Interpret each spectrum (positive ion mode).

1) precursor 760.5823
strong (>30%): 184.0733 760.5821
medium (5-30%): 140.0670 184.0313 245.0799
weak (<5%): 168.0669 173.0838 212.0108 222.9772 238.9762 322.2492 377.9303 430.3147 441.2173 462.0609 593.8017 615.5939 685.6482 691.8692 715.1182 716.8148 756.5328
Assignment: Level 3: PC 34:1 | C42H82NO8P | [M+H]+. tR 406 s.
Peak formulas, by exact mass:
  m/z 760.5821 precursor
  m/z 615.5939 C38H79O5+ loss of C4H4NO3P
  m/z 322.2492 C16H37NO3P+
  m/z 212.0108 C8H7NO4P+
  m/z 184.0733 C5H15NO4P+

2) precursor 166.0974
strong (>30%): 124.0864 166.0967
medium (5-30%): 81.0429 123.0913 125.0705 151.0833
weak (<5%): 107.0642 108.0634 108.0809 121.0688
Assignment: Likely formula C8H11N3O ([M+H]+, ion C8H12N3O+). tR 518 s.
Peak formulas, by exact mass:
  m/z 166.0967 precursor
  m/z 125.0705 C6H9N2O+ loss of C2H3N
  m/z 124.0864 C6H10N3+ loss of C2H2O
  m/z 123.0913 C7H11N2+ loss of HNCO

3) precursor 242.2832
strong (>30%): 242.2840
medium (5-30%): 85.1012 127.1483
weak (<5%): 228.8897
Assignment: The ion is C16H36N+. Class: Organonitrogen compounds. tR 511 s.
Peak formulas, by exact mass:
  m/z 242.2840 precursor
  m/z 127.1483 C9H19+ loss of C7H17N
  m/z 85.1012 C6H13+ loss of C10H23N

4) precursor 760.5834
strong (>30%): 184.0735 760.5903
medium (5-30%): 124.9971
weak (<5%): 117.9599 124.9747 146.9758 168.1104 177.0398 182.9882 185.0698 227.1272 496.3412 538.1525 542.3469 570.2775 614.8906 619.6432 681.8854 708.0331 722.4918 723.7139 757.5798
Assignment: [M+H]+ of PC 34:1, C42H82NO8P (rule-based lipid annotation). tR 418 s.
Peak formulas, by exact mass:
  m/z 760.5903 precursor
  m/z 184.0735 C5H15NO4P+

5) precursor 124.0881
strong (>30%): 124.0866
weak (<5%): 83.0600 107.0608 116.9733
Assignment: The ion is C6H10N3+. tR 537 s.
Peak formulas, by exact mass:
  m/z 124.0866 precursor
  m/z 107.0608 C6H7N2+ loss of NH3
  m/z 83.0600 C4H7N2+ loss of C2H3N

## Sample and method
Instrument: impact
This injection: run type: blank; method: C18 reverse phase, ESI positive, Maxis Impact HD
Dataset: Malawi Legume Study
Accession: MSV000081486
